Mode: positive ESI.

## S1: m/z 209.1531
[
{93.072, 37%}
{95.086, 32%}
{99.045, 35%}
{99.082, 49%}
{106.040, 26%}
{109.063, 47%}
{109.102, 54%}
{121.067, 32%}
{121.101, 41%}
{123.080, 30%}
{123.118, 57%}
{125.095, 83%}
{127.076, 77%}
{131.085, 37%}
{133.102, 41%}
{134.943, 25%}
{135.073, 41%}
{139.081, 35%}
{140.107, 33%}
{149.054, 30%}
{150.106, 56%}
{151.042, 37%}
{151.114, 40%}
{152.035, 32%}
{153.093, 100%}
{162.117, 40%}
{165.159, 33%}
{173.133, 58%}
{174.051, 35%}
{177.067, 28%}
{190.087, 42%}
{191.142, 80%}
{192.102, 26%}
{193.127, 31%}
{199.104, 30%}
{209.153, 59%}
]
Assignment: Assigned ions: 191.142 C13H19O+, 173.133 C13H17+, 153.093 C9H13O2+, 127.076 C7H11O2+, 125.095 C8H13O+, 123.118 C9H15+. Ion formula C13H21O2+; adduct and structure open. Retention 2.8 min.
Structure candidates for C13H20O2 [M+H]+, most likely first: CC(=O)C=CC12OC1(C)CCCC2(C)C 0.23 | something else 0.77

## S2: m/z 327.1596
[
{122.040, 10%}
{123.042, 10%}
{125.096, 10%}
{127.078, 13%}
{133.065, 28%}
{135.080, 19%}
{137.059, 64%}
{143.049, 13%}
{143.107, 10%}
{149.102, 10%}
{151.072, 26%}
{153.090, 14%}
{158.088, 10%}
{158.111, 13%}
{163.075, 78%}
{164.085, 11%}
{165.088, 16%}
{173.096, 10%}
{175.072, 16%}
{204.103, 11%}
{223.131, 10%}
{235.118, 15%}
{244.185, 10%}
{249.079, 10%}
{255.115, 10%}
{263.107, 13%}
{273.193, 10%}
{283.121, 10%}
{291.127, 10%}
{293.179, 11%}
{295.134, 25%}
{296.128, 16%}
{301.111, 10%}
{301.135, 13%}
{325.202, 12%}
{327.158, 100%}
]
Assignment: Ion formula C20H23O4+; adduct and structure open. Retention 3.0 min.
Structure candidates for C20H26O6 [M+H-2H2O]+, most likely first: Secoisolariciresinol, COc1cc(CC(CO)C(CO)Cc2ccc(O)c(OC)c2)ccc1O 0.30 | something else 0.70

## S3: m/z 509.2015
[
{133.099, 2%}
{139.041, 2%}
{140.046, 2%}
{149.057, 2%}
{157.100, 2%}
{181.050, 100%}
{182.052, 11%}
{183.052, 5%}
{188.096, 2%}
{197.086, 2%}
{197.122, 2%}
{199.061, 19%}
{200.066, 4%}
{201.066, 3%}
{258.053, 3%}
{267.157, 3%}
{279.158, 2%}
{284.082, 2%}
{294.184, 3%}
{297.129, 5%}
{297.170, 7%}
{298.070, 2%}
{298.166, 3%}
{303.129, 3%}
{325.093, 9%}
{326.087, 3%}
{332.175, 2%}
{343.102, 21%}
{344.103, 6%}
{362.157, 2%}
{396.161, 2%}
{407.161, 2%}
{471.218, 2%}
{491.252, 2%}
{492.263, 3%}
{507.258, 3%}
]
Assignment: Likely formula C25H32O11 ([M+H]+, ion C25H33O11+). Likely class: Tannins. Retention 3.3 min.

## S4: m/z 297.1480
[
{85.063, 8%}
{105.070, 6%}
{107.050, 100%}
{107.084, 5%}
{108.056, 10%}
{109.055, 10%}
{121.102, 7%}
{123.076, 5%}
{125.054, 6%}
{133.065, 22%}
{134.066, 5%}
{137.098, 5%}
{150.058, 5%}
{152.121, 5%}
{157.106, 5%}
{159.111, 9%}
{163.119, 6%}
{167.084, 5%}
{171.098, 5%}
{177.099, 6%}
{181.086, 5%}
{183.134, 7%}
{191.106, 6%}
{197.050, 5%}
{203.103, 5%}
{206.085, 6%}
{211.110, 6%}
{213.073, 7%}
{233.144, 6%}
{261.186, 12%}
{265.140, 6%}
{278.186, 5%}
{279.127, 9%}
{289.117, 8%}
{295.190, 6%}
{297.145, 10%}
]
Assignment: Ion formula C19H21O3+; adduct and structure open. Retention 4.4 min.

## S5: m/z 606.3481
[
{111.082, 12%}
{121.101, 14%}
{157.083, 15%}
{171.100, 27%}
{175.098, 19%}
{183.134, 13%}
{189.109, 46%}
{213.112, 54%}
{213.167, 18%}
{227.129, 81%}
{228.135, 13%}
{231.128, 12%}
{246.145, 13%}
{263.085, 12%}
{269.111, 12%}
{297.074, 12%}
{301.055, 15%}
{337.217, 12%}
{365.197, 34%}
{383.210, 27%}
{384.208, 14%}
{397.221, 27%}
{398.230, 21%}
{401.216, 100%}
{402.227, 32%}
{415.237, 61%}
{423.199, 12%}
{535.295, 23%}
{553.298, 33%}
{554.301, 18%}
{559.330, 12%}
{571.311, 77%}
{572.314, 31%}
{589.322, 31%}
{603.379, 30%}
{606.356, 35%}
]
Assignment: Fragments: 571.311 C29H47O11+, 553.298 C29H45O10+, 415.237 C21H35O8+, 401.216 C20H33O8+, 227.129 C12H19O4+, 213.112 C11H17O4+. Ion formula C29H52NO12+; adduct and structure open. Retention 5.0 min.

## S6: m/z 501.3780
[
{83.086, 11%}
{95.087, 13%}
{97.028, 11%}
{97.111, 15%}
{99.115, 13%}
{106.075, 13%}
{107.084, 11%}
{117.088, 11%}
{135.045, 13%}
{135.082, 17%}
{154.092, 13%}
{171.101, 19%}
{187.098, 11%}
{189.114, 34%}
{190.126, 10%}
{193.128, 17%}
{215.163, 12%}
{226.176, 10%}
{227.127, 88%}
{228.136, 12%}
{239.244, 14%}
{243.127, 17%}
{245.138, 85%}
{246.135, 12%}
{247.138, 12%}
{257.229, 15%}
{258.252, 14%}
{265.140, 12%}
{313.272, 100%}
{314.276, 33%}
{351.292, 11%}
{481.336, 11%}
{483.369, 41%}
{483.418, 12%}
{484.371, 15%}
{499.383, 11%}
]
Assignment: Ion formula C28H53O7+; adduct and structure open. Another ion of the same compound would help confirm this. Retention 7.7 min.

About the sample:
MS platform: maXis
This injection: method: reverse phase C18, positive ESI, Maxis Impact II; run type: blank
Title: Lululemon clothes study
Repository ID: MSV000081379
